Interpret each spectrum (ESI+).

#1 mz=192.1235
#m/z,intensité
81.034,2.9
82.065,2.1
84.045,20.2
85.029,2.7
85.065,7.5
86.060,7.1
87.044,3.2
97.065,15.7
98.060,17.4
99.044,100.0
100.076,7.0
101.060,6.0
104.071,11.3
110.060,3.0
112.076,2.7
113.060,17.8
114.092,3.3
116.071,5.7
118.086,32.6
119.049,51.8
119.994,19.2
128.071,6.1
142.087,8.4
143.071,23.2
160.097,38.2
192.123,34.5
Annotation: Ion formula C8H18NO4+; adduct and structure open. Retention 1.0 min.
Peak assignments: 84.045 = C4H6NO+; 85.065 = C5H9O+; 86.060 = C4H8NO+; 97.065 = C6H9O+ (loss of C2H9NO3); 98.060 = C5H8NO+ (loss of C3H10O3); 99.044 = C5H7O2+ (loss of C3H11NO2); 100.076 = C5H10NO+ (loss of C3H8O3); 101.060 = C5H9O2+ (loss of C3H9NO2); 104.071 = C4H10NO2+ (loss of C4H8O2); 113.060 = C6H9O2+ (loss of C2H9NO2); 116.071 = C5H10NO2+ (loss of C3H8O2); 118.086 = C5H12NO2+ (loss of C3H6O2); 128.071 = C6H10NO2+ (loss of C2H8O2); 142.087 = C7H12NO2+ (loss of CH6O2); 143.071 = C7H11O3+ (loss of CH7NO); 160.097 = C7H14NO3+ (loss of CH4O); 192.123 = C8H18NO4+ (precursor)

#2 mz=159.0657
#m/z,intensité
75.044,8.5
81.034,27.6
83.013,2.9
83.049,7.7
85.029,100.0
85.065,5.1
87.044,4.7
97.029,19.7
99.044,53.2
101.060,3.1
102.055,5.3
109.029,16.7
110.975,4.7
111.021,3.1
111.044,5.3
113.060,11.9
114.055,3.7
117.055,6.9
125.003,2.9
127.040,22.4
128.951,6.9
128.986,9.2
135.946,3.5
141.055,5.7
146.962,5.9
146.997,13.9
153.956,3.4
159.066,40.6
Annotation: Ion formula C7H11O4+; adduct and structure open. Possibly formed in the source. Retention 0.9 min.
Peak assignments: 75.044 = C3H7O2+ (loss of C4H4O2); 81.034 = C5H5O+ (loss of C2H6O3); 83.049 = C5H7O+ (loss of C2H4O3); 85.029 = C4H5O2+ (loss of C3H6O2); 85.065 = C5H9O+ (loss of C2H2O3); 87.044 = C4H7O2+ (loss of C3H4O2); 97.029 = C5H5O2+ (loss of C2H6O2); 99.044 = C5H7O2+ (loss of C2H4O2); 109.029 = C6H5O2+ (loss of CH6O2); 111.044 = C6H7O2+ (loss of CH4O2); 113.060 = C6H9O2+ (loss of CH2O2); 117.055 = C5H9O3+ (loss of C2H2O); 127.040 = C6H7O3+ (loss of CH4O); 141.055 = C7H9O3+ (loss of H2O); 159.066 = C7H11O4+ (precursor)

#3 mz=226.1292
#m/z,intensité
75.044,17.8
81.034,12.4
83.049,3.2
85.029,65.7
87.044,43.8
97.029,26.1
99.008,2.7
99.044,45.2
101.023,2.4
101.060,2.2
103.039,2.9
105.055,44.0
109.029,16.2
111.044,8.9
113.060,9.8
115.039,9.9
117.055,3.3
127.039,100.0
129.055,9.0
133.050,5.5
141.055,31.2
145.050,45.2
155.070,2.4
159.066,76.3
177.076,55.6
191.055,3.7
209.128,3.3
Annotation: Likely formula C8H16O6 ([M+NH4]+, ion C8H20NO6+). Likely class: Organooxygen compounds. Retention 0.9 min.
Peak assignments: 75.044 = C3H7O2+; 81.034 = C5H5O+; 85.029 = C4H5O2+; 87.044 = C4H7O2+; 97.029 = C5H5O2+; 99.044 = C5H7O2+; 105.055 = C4H9O3+; 109.029 = C6H5O2+; 111.044 = C6H7O2+; 113.060 = C6H9O2+; 115.039 = C5H7O3+; 127.039 = C6H7O3+ (loss of C2H13NO3); 129.055 = C6H9O3+ (loss of C2H11NO3); 133.050 = C5H9O4+ (loss of C3H11NO2); 141.055 = C7H9O3+ (loss of CH11NO3); 145.050 = C6H9O4+ (loss of C2H11NO2); 159.066 = C7H11O4+ (loss of CH9NO2); 177.076 = C7H13O5+ (loss of CH7NO)

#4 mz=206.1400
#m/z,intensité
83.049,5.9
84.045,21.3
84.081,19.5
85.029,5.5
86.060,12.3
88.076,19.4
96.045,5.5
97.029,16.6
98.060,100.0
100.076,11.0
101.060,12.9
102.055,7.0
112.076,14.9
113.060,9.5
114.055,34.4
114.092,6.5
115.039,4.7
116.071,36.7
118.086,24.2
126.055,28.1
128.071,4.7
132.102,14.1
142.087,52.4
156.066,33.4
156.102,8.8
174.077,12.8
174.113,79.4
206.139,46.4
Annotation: Ion formula C9H20NO4+; adduct and structure open. Retention 0.9 min.
Peak assignments: 83.049 = C5H7O+; 84.045 = C4H6NO+; 84.081 = C5H10N+; 85.029 = C4H5O2+; 86.060 = C4H8NO+; 88.076 = C4H10NO+; 96.045 = C5H6NO+; 97.029 = C5H5O2+; 98.060 = C5H8NO+; 100.076 = C5H10NO+; 101.060 = C5H9O2+; 102.055 = C4H8NO2+; 112.076 = C6H10NO+ (loss of C3H10O3); 113.060 = C6H9O2+ (loss of C3H11NO2); 114.092 = C6H12NO+ (loss of C3H8O3); 116.071 = C5H10NO2+ (loss of C4H10O2); 118.086 = C5H12NO2+ (loss of C4H8O2); 126.055 = C6H8NO2+ (loss of C3H12O2); 128.071 = C6H10NO2+ (loss of C3H10O2); 132.102 = C6H14NO2+ (loss of C3H6O2); 142.087 = C7H12NO2+ (loss of C2H8O2); 156.102 = C8H14NO2+ (loss of CH6O2); 174.113 = C8H16NO3+ (loss of CH4O); 206.139 = C9H20NO4+ (precursor)

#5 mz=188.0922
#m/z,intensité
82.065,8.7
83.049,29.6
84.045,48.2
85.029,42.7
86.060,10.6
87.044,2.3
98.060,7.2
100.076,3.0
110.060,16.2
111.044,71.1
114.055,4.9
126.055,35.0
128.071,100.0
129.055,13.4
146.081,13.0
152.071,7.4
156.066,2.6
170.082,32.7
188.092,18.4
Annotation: Ion formula C8H14NO4+; adduct and structure open. Likely class: Organooxygen compounds. Possibly formed in the source. Retention 0.9 min.
Peak assignments: 82.065 = C5H8N+; 83.049 = C5H7O+; 84.045 = C4H6NO+; 85.029 = C4H5O2+; 86.060 = C4H8NO+; 98.060 = C5H8NO+ (loss of C3H6O3); 110.060 = C6H8NO+ (loss of C2H6O3); 111.044 = C6H7O2+ (loss of C2H7NO2); 114.055 = C5H8NO2+ (loss of C3H6O2); 126.055 = C6H8NO2+ (loss of C2H6O2); 128.071 = C6H10NO2+ (loss of C2H4O2); 129.055 = C6H9O3+ (loss of C2H5NO); 146.081 = C6H12NO3+ (loss of C2H2O); 152.071 = C8H10NO2+ (loss of 2 H2O); 170.082 = C8H12NO3+ (loss of H2O); 188.092 = C8H14NO4+ (precursor)

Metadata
Source given for the study: environmental samples
MS platform: Q Exactive
Extract: solid-phase extraction (PPL)
Material: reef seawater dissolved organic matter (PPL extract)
Setting: coral reef, Moorea
Dataset: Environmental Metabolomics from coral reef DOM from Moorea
Keywords: DOM, Coral Reef, Moorea, Diossolved Organic Matter, Environmental Metabolomics
